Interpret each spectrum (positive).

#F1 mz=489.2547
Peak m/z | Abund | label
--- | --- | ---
129.1021 | 7 | C6H13N2O+
130.0498 | 5 | C5H8NO3+
148.0603 | 54 | C5H10NO4+
197.1283 | 15 | C10H17N2O2+
215.1390 | 58 | C10H19N2O3+
225.1233 | 14 | C11H17N2O3+
229.1183 | 9 | C10H17N2O4+
243.1338 | 56 | C11H19N2O4+
245.1131 | 5 | C10H17N2O5+
247.1287 | 100 | C10H19N2O5+
248.1322 | 6 | 
268.1289 | 6 | C12H18N3O4+
296.1966 | 7 | C15H26N3O3+
324.1917 | 8 | C16H26N3O4+
Which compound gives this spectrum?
Ion C21H37N4O9+, likely [M+H]+ of C21H36N4O9; structure open. Class: Polypeptides. (p = 0.98). Retention 1.4 min.

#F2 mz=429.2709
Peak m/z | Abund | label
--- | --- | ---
129.1022 | 7 | C6H13N2O+
166.0863 | 7 | C9H12NO2+
185.1648 | 10 | C10H21N2O+
187.1076 | 19 | C8H15N2O3+
199.1076 | 4 | C9H15N2O3+
213.1597 | 4 | 
215.1391 | 12 | C10H19N2O3+
217.1183 | 100 | C9H17N2O4+
218.1218 | 4 | 
245.1133 | 3 | 
Best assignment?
Ion C20H37N4O6+, likely [M+H]+ of C20H36N4O6; structure open. Class: Polypeptides. (p = 0.93). Retention 1.4 min.

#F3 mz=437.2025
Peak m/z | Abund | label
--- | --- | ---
115.0866 | 6 | C5H11N2O+
120.0807 | 100 | C8H10N+
121.0841 | 5 | 
143.0815 | 6 | C6H11N2O2+
148.0603 | 18 | C5H10NO4+
166.0531 | 3 | 
191.1177 | 8 | C11H15N2O+
219.0975 | 6 | C8H15N2O5+
219.1128 | 8 | C12H15N2O2+
245.1282 | 8 | C14H17N2O2+
277.1182 | 4 | C14H17N2O4+
290.1492 | 3 | 
295.1287 | 58 | C14H19N2O5+
296.1321 | 5 | 
Annotation?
Ion C20H29N4O7+, likely [M+H]+ of C20H28N4O7; structure open. Class: Polypeptides. (p = 0.97). Retention 1.4 min.
Candidates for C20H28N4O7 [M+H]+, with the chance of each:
- CC(N)C(=O)NC(C)C(=O)NC(Cc1ccccc1)C(=O)NC(CCC(=O)O)C(=O)O (in silico): 23%
- none of these: 77%

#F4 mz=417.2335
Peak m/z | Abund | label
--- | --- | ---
143.1178 | 83 | C7H15N2O+
157.1335 | 14 | C8H17N2O+
171.1127 | 90 | C8H15N2O2+
185.1284 | 26 | C9H17N2O2+
185.1647 | 27 | C10H21N2O+
213.1597 | 17 | C11H21N2O2+
217.1183 | 12 | C9H17N2O4+
233.1131 | 23 | C9H17N2O5+
241.1334 | 32 | C15H17N2O+
247.1110 | 71 | 
247.1288 | 100 | C10H19N2O5+
258.1600 | 73 | C15H20N3O+
286.1542 | 16 | C16H20N3O2+
304.1616 | 26 | 
What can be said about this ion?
Ion C18H33N4O7+, likely [M+H]+ of C18H32N4O7; structure open. (p = 0.96). Retention 1.4 min.

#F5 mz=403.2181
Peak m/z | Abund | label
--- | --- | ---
102.0549 | 23 | C4H8NO2+
115.0866 | 50 | C5H11N2O+
129.1022 | 19 | C6H13N2O+
132.1019 | 22 | C6H14NO2+
143.0815 | 76 | C6H11N2O2+
143.1179 | 25 | C7H15N2O+
171.1127 | 30 | C8H15N2O2+
173.0921 | 22 | C7H13N2O3+
187.1076 | 19 | C8H15N2O3+
197.1283 | 27 | C10H17N2O2+
201.0869 | 36 | C8H13N2O4+
203.1389 | 22 | C9H19N2O3+
243.1338 | 100 | C11H19N2O4+
272.1240 | 21 | C11H18N3O5+
Identity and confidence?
Ion C17H31N4O7+, likely [M+H]+ of C17H30N4O7; structure open. Class: Polypeptides. (p = 0.96). Retention 1.4 min.

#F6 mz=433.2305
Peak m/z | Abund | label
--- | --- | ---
155.0815 | 23 | C7H11N2O2+
159.1128 | 35 | C7H15N2O2+
173.0921 | 20 | C7H13N2O3+
187.1077 | 100 | C8H15N2O3+
201.0869 | 23 | C8H13N2O4+
201.1233 | 34 | C9H17N2O3+
215.1027 | 65 | C9H15N2O4+
215.1391 | 21 | C10H19N2O3+
219.1339 | 38 | C9H19N2O4+
231.0974 | 21 | C9H15N2O5+
233.1496 | 51 | C10H21N2O4+
243.1339 | 32 | C11H19N2O4+
247.1288 | 45 | C10H19N2O5+
263.1059 | 65 | 
Identity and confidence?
Ion C18H33N4O8+, likely [M+H]+ of C18H32N4O8; structure open. (p = 0.95). Retention 1.5 min.

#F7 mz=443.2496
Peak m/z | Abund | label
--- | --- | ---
185.1648 | 11 | C10H21N2O+
213.1597 | 4 | 
231.0975 | 100 | C9H15N2O5+
232.1011 | 5 | 
331.2087 | 3 | 
427.2664 | 3 | 
What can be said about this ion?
Ion C20H35N4O7+, likely [M+H]+ of C20H34N4O7; structure open. (p = 0.99). Retention 1.5 min.

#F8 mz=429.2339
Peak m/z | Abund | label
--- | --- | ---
129.1022 | 9 | C6H13N2O+
157.1336 | 4 | C8H17N2O+
166.0863 | 3 | 
183.1492 | 3 | 
187.1077 | 100 | C8H15N2O3+
188.1111 | 4 | 
197.1284 | 4 | 
211.1441 | 3 | 
215.1391 | 21 | C10H19N2O3+
217.1183 | 16 | C9H17N2O4+
229.1547 | 3 | 
245.1132 | 49 | C10H17N2O5+
246.1167 | 3 | 
260.1969 | 3 | 
What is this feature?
Ion C19H33N4O7+, likely [M+H]+ of C19H32N4O7; structure open. (p = 0.95). Retention 1.5 min.

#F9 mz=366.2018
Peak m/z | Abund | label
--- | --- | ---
120.0807 | 100 | C8H10N+
129.1022 | 18 | C6H13N2O+
136.0757 | 80 | C8H10NO+
156.0767 | 6 | C6H10N3O2+
203.1390 | 11 | C9H19N2O3+
219.1492 | 95 | C13H19N2O+
220.1525 | 7 | 
247.1440 | 13 | C14H19N2O2+
249.1234 | 39 | C13H17N2O3+
249.1596 | 86 | C14H21N2O2+
250.1633 | 7 | 
267.1338 | 16 | C13H19N2O4+ loss of C5H9NO
277.1545 | 10 | C15H21N2O3+ loss of C3H7NO2
348.1917 | 8 | C18H26N3O4+ loss of H2O
What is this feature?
Ion C18H28N3O5+, likely [M+H]+ of C18H27N3O5; structure open. Class: Polypeptides. (p = 0.96). Retention 1.5 min.

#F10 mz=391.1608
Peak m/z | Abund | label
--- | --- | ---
129.1022 | 15 | C6H13N2O+
130.0651 | 31 | C9H8N+
132.0807 | 30 | C9H10N+
159.0917 | 100 | C10H11N2+
166.0532 | 27 | C11H6N2+•
170.0600 | 58 | C11H8NO+
187.0865 | 56 | C11H11N2O+
199.0865 | 22 | C12H11N2O+
227.0814 | 51 | C13H11N2O2+
230.1286 | 31 | C13H16N3O+
258.1235 | 22 | C14H16N3O2+
307.1651 | 40 | C16H23N2O4+ loss of C2N2O2
355.1862 | 28 | 
374.1345 | 30 | C18H20N3O6+ loss of NH3
Identity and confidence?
Ion C18H23N4O6+, likely [M+H]+ of C18H22N4O6; structure open. (p = 0.99). Retention 1.5 min.
Candidates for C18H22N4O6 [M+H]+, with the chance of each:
- NC(Cc1c[nH]c2ccccc12)C(=O)NCC(=O)NC(CCC(=O)O)C(=O)O: 19%
- NCC(=O)NC(Cc1c[nH]c2ccccc12)C(=O)NC(CCC(=O)O)C(=O)O: 5%
- none of these: 76%

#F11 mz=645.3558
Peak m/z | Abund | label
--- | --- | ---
183.1127 | 3 | C9H15N2O2+
269.1245 | 3 | 
350.1817 | 3 | 
385.2192 | 7 | 
400.2189 | 5 | 
403.2301 | 2 | 
514.2615 | 5 | C21H36N7O8+
516.3136 | 23 | C22H42N7O7+
517.3170 | 3 | 
531.3038 | 2 | 
532.2720 | 11 | C21H38N7O9+
627.3460 | 13 | C27H47N8O9+ loss of H2O
628.3178 | 3 | 
645.3559 | 100 | C27H49N8O10+ precursor
What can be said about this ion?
Ion C27H49N8O10+, likely [M+H]+ of C27H48N8O10; structure open. (p = 1.00). Retention 1.5 min.

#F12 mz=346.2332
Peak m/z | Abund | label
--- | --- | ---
120.0655 | 3 | 
120.0807 | 4 | C8H10N+
129.1021 | 6 | C6H13N2O+
134.0446 | 2 | 
147.1127 | 2 | 
175.1189 | 2 | 
199.1804 | 100 | C11H23N2O+
200.1838 | 6 | 
215.1390 | 15 | C10H19N2O3+
227.1753 | 21 | C12H23N2O2+
233.1495 | 9 | C10H21N2O4+
243.1339 | 3 | 
328.2229 | 5 | C16H30N3O4+ loss of H2O
What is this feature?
Ion C16H32N3O5+, likely [M+H]+ of C16H31N3O5; structure open. (p = 0.95). Retention 1.5 min.

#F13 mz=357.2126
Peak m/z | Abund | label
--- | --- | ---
115.0865 | 10 | C5H11N2O+
129.1021 | 7 | C6H13N2O+
143.1178 | 5 | C7H15N2O+
187.1076 | 49 | C8H15N2O3+
197.1283 | 6 | C10H17N2O2+
198.1235 | 8 | C9H16N3O2+
226.1185 | 32 | C10H16N3O3+
229.1546 | 100 | C11H21N2O3+
230.1583 | 5 | 
242.1497 | 12 | C11H20N3O3+
243.1338 | 9 | C11H19N2O4+
260.1603 | 5 | C11H22N3O4+ loss of C5H7NO
340.1866 | 6 | C16H26N3O5+ loss of NH3
357.2126 | 10 | C16H29N4O5+ precursor
What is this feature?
Ion C16H29N4O5+, likely [M+H]+ of C16H28N4O5; structure open. (p = 0.97). Retention 1.5 min.

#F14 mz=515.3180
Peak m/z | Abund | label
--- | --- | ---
110.0713 | 7 | C5H8N3+
129.1022 | 8 | C6H13N2O+
133.0607 | 58 | C4H9N2O3+
143.1179 | 23 | C7H15N2O+
171.1127 | 26 | C8H15N2O2+
185.1648 | 33 | C10H21N2O+
213.1597 | 62 | C11H21N2O2+
232.1292 | 24 | C9H18N3O4+
252.1090 | 8 | 
253.1294 | 7 | 
270.1807 | 9 | C13H24N3O3+
284.1968 | 100 | C14H26N3O3+
303.1662 | 10 | C12H23N4O5+
355.2699 | 16 | C18H35N4O3+
Best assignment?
Ion C23H43N6O7+, likely [M+H]+ of C23H42N6O7; structure open. Class: Carboxylic acids and derivatives. (p = 0.99). Retention 1.6 min.

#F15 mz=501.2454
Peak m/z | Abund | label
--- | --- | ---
110.0712 | 42 | C5H8N3+
129.1021 | 10 | C6H13N2O+
166.0974 | 9 | C8H12N3O+
181.0970 | 5 | C9H13N2O2+
194.0922 | 6 | C9H12N3O2+
195.0875 | 22 | C8H11N4O2+
209.0919 | 7 | C10H13N2O3+
211.1187 | 12 | 
239.1137 | 100 | C10H15N4O3+
240.1177 | 6 | 
263.1389 | 30 | C14H19N2O3+
364.1865 | 5 | C18H26N3O5+
483.2348 | 34 | C24H31N6O5+ loss of H2O
484.2380 | 7 | 
Which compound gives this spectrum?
Ion C24H33N6O6+, likely [M+H]+ of C24H32N6O6; structure open. Class: Polypeptides. (p = 0.95). Retention 1.7 min.
Candidates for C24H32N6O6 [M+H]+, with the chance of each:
- CC(O)C(NC(=O)C(N)Cc1cnc[nH]1)C(=O)N1CCCC1C(=O)NC(Cc1ccccc1)C(=O)O (in silico): 21%
- none of these: 79%

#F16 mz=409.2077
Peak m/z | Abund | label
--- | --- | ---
120.0807 | 37 | C8H10N+
129.1021 | 10 | C6H13N2O+
136.0757 | 34 | C8H10NO+
166.0862 | 31 | C9H12NO2+
171.1127 | 43 | C8H15N2O2+
173.0556 | 10 | C6H9N2O4+
182.0811 | 100 | C9H12NO3+
193.0971 | 32 | C10H13N2O2+
217.0819 | 25 | C8H13N2O5+
228.1342 | 25 | C10H18N3O3+
237.1232 | 13 | C12H17N2O3+
239.1025 | 75 | C11H15N2O4+
296.1238 | 37 | C13H18N3O5+
409.2071 | 16 | C19H29N4O6+ precursor
Annotation?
Ion C19H29N4O6+, likely [M+H]+ of C19H28N4O6; structure open. Class: Polypeptides. (p = 0.99). Retention 1.7 min.
Candidates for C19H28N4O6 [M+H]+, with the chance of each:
- CC(C)CC(N)C(=O)NCC(=O)NCC(=O)NC(Cc1ccc(O)cc1)C(=O)O (in silico): 11%
- CCC(C)C(N)C(=O)NCC(=O)NCC(=O)NC(Cc1ccc(O)cc1)C(=O)O (in silico): 9%
- none of these: 80%

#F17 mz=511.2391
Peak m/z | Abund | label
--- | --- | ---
102.0549 | 32 | C4H8NO2+
136.0756 | 17 | C8H10NO+
173.1284 | 17 | C8H17N2O2+
182.0811 | 36 | C9H12NO3+
183.1127 | 44 | C9H15N2O2+
189.0869 | 15 | C7H13N2O4+
199.0712 | 17 | C8H11N2O4+
201.1232 | 19 | C9H17N2O3+
217.0819 | 41 | C8H13N2O5+
247.1076 | 35 | C13H15N2O3+
284.1605 | 6 | C13H22N3O4+
293.1130 | 100 | C14H17N2O5+
294.1165 | 8 | 
312.1552 | 26 | C14H22N3O5+
What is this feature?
Ion C23H35N4O9+, likely [M+H]+ of C23H34N4O9; structure open. Class: Polypeptides. (p = 1.00). Retention 1.7 min.

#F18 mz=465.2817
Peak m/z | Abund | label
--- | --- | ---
110.0712 | 16 | C5H8N3+
138.0661 | 4 | 
178.1338 | 7 | C10H16N3+
206.1288 | 3 | 
209.1396 | 3 | 
215.1390 | 23 | C10H19N2O3+
223.1553 | 100 | 
224.1591 | 5 | 
237.1343 | 3 | 
251.1501 | 83 | C12H19N4O2+
252.1539 | 5 | 
Which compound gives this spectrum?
Composition C22H37N6O5+; not identified further. Class: Polypeptides. (p = 1.00). Retention 1.7 min.

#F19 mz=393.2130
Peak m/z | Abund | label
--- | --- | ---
120.0807 | 49 | C8H10N+
129.1021 | 34 | C6H13N2O+
147.0763 | 8 | C5H11N2O3+
157.0972 | 3 | 
202.0861 | 18 | C12H12NO2+
219.1491 | 100 | C13H19N2O+
220.1527 | 7 | 
228.1707 | 5 | C11H22N3O2+
233.1648 | 3 | 
246.1447 | 3 | 
247.1440 | 21 | C14H19N2O2+
256.1291 | 3 | 
294.1812 | 3 | 
304.1653 | 3 | 
Annotation?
Ion C19H29N4O5+, likely [M+H]+ of C19H28N4O5; structure open. Class: Polypeptides. (p = 0.98). Retention 1.7 min.

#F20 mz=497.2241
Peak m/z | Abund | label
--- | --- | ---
136.0756 | 19 | C8H10NO+
171.1491 | 5 | C9H19N2O+
173.0920 | 5 | C7H13N2O3+
201.1232 | 4 | C9H17N2O3+
213.1233 | 5 | C10H17N2O3+
219.1338 | 7 | C9H19N2O4+
223.1076 | 100 | C11H15N2O3+
224.1111 | 5 | 
247.1287 | 47 | C10H19N2O5+
249.1595 | 5 | C14H21N2O2+
251.1025 | 67 | C12H15N2O4+
251.1499 | 5 | 
268.1401 | 5 | C10H22NO7+
279.0973 | 13 | C13H15N2O5+
Which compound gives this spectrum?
Ion C22H33N4O9+, likely [M+H]+ of C22H32N4O9; structure open. Class: Polypeptides. (p = 0.99). Retention 1.8 min.

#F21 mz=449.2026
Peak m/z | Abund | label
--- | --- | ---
116.0705 | 8 | C5H10NO2+
120.0807 | 7 | C8H10N+
127.0865 | 5 | C6H11N2O+
155.0814 | 9 | C7H11N2O2+
173.0920 | 13 | C7H13N2O3+
205.0971 | 4 | 
215.1390 | 9 | C10H19N2O3+
219.1492 | 5 | C13H19N2O+
227.1026 | 4 | C10H15N2O4+
245.1131 | 100 | C10H17N2O5+
246.1167 | 5 | 
249.1232 | 3 | 
302.1345 | 18 | C12H20N3O6+
449.2010 | 3 | C21H29N4O7+ precursor
Annotation?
Ion C21H29N4O7+, likely [M+H]+ of C21H28N4O7; structure open. Class: Polypeptides. (p = 1.00). Retention 1.8 min.
Candidates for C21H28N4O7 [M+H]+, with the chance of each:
- NC(Cc1ccccc1)C(=O)NCC(=O)N1CCCC1C(=O)NC(CCC(=O)O)C(=O)O (in silico): 21%
- none of these: 79%

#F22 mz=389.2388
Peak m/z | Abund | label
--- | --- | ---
129.1021 | 12 | C6H13N2O+
131.0814 | 18 | C5H11N2O2+
132.1018 | 47 | C6H14NO2+
157.1335 | 11 | C8H17N2O+
159.0764 | 48 | C6H11N2O3+
159.1128 | 30 | C7H15N2O2+
169.0971 | 57 | C8H13N2O2+
173.1284 | 11 | C8H17N2O2+
187.1076 | 33 | C8H15N2O3+
195.1127 | 15 | C10H15N2O2+
201.1232 | 15 | C9H17N2O3+
203.1389 | 100 | C9H19N2O3+
240.1341 | 51 | C11H18N3O3+
290.1708 | 19 | C12H24N3O5+ loss of C5H9NO
What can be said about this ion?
Ion C17H33N4O6+, likely [M+H]+ of C17H32N4O6; structure open. Class: Polypeptides. (p = 0.97). Retention 1.8 min.
Candidates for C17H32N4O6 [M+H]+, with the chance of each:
- CC(C)CC(NC(=O)C(C)NC(=O)C(CO)NC(=O)C(N)C(C)C)C(=O)O (in silico): 6%
- CCC(C)C(NC(=O)C(C)NC(=O)C(CO)NC(=O)C(N)C(C)C)C(=O)O (in silico): 4%
- none of these: 90%

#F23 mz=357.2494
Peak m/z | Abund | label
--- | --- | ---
116.0705 | 5 | C5H10NO2+
129.1021 | 45 | C6H13N2O+
155.0814 | 10 | C7H11N2O2+
185.1647 | 24 | C10H21N2O+
209.1283 | 8 | C11H17N2O2+
226.1548 | 32 | C11H20N3O2+
229.1546 | 100 | C11H21N2O3+
231.0974 | 11 | 
260.1239 | 35 | 
286.1758 | 5 | C13H24N3O4+ loss of C4H9N
321.2283 | 10 | C17H29N4O2+ loss of 2 H2O
339.2389 | 15 | C17H31N4O3+ loss of H2O
340.2235 | 6 | C17H30N3O4+ loss of NH3
357.2493 | 40 | C17H33N4O4+ precursor
What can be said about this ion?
Composition C17H33N4O4+; not identified further. (p = 1.00). Retention 1.8 min.

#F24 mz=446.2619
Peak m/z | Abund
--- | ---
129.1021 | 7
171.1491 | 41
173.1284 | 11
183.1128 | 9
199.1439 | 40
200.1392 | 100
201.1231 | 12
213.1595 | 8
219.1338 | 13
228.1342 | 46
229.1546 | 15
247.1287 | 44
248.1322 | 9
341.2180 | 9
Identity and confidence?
Unassigned. Retention 1.8 min.

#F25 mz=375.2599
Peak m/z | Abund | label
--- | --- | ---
102.0913 | 6 | C5H12NO+
119.1179 | 4 | C5H15N2O+
120.0807 | 2 | 
129.1021 | 6 | C6H13N2O+
154.0862 | 4 | 
158.1176 | 6 | C8H16NO2+
165.1022 | 11 | C9H13N2O+
183.1128 | 4 | C9H15N2O2+
201.1232 | 77 | C9H17N2O3+
202.1268 | 4 | 
257.1494 | 100 | C12H21N2O4+
258.1533 | 8 | 
262.1511 | 2 | 
375.2599 | 48 | C17H35N4O5+ precursor
Which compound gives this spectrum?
Ion C17H35N4O5+, likely [M+H]+ of C17H34N4O5; structure open. (p = 0.95). Retention 1.8 min.
Candidates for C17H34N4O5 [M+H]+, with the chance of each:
- CCC(=O)N(O)CCCCCNC(=O)CCC(=O)N(O)CCCCCN (in silico): 19%
- none of these: 81%

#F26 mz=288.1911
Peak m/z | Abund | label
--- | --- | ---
129.1021 | 100 | C6H13N2O+
130.1054 | 2 | 
132.1018 | 15 | C6H14NO2+
143.1178 | 19 | C7H15N2O+
157.0971 | 24 | C7H13N2O2+
166.0862 | 2 | 
171.1127 | 4 | 
230.0786 | 3 | 
What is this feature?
Ion C13H26N3O4+, likely [M+H]+ of C13H25N3O4; structure open. Class: Carboxylic acids and derivatives. (p = 0.95). Retention 1.9 min.
Candidates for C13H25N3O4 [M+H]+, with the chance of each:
- Gly-Val-Leu, CC(C)CC(NC(=O)C(NC(=O)CN)C(C)C)C(=O)O: 32%
- Gly-Val-Ile, CCC(C)C(NC(=O)C(NC(=O)CN)C(C)C)C(=O)O: 7%
- none of these: 61%

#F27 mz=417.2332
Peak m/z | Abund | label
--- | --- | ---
129.1021 | 17 | C6H13N2O+
132.1018 | 15 | C6H14NO2+
173.0920 | 17 | C7H13N2O3+
187.0712 | 21 | C7H11N2O4+
191.1025 | 86 | C7H15N2O4+
199.1804 | 100 | C11H23N2O+
201.1232 | 28 | C9H17N2O3+
203.1389 | 20 | C9H19N2O3+
215.1026 | 25 | C9H15N2O4+
215.1390 | 13 | C10H19N2O3+
227.1753 | 32 | C12H23N2O2+
229.1182 | 22 | C10H17N2O4+
286.1396 | 12 | C12H20N3O5+
286.1757 | 15 | C13H24N3O4+
What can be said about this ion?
Ion C18H33N4O7+, likely [M+H]+ of C18H32N4O7; structure open. (p = 0.97). Retention 1.9 min.

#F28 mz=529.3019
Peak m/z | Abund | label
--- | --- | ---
120.0807 | 4 | C8H10N+
136.0756 | 3 | 
162.0912 | 3 | 
166.0862 | 13 | C9H12NO2+
208.0968 | 10 | C11H14NO3+
248.1280 | 16 | C14H18NO3+
265.1545 | 100 | C14H21N2O3+
266.1580 | 9 | 
279.1337 | 4 | 
Annotation?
Composition C28H41N4O6+; not identified further. Class: Carboxylic acids and derivatives. (p = 0.99). Retention 1.9 min.

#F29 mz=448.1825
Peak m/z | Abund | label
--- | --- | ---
102.0549 | 23 | C4H8NO2+
159.0916 | 14 | C10H11N2+
171.0763 | 11 | C7H11N2O3+
173.0920 | 10 | C7H13N2O3+
181.0606 | 16 | C8H9N2O3+
185.0555 | 19 | C7H9N2O4+
188.0704 | 54 | C11H10NO2+
199.0711 | 36 | C8H11N2O4+
205.0970 | 25 | C11H13N2O2+
216.0978 | 100 | C8H14N3O4+
226.0821 | 66 | C9H12N3O4+
227.0661 | 14 | C9H11N2O5+
244.0927 | 47 | C9H14N3O5+
316.1289 | 17 | C16H18N3O4+
What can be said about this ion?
Ion C20H26N5O7+, likely [M+H]+ of C20H25N5O7; structure open. (p = 0.99). Retention 1.9 min.
Candidates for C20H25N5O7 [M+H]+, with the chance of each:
- NC(=O)CC(N)C(=O)NC(CCC(=O)O)C(=O)NC(Cc1c[nH]c2ccccc12)C(=O)O: 50%
- none of these: 50%

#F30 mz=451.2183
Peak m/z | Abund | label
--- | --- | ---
120.0807 | 65 | C8H10N+
148.0604 | 11 | C5H10NO4+
171.1492 | 7 | C9H19N2O+
187.0712 | 6 | C7H11N2O4+
191.1178 | 11 | C11H15N2O+
199.1440 | 6 | C10H19N2O2+
205.0819 | 24 | C7H13N2O5+
205.0966 | 8 | C11H13N2O2+
219.1130 | 12 | C12H15N2O2+
219.1492 | 100 | C13H19N2O+
220.1527 | 6 | 
233.1131 | 7 | C9H17N2O5+
247.1440 | 28 | C14H19N2O2+
352.1501 | 13 | C16H22N3O6+ loss of C5H9NO
What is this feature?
Ion C21H31N4O7+, likely [M+H]+ of C21H30N4O7; structure open. Class: Polypeptides. (p = 0.94). Retention 1.9 min.
Candidates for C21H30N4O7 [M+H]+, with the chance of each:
- CC(C)C(NC(=O)C(N)Cc1ccccc1)C(=O)NCC(=O)NC(CCC(=O)O)C(=O)O (in silico): 16%
- none of these: 84%

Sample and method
Source: Streptomyces sp.
Mass spectrometer: Q Exactive
Study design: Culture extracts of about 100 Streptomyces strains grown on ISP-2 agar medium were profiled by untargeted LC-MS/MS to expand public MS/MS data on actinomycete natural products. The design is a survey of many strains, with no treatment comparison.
Material: culture extract
Extract: methanol
Medium: ISP-2 agar
Time: 14 days
Method: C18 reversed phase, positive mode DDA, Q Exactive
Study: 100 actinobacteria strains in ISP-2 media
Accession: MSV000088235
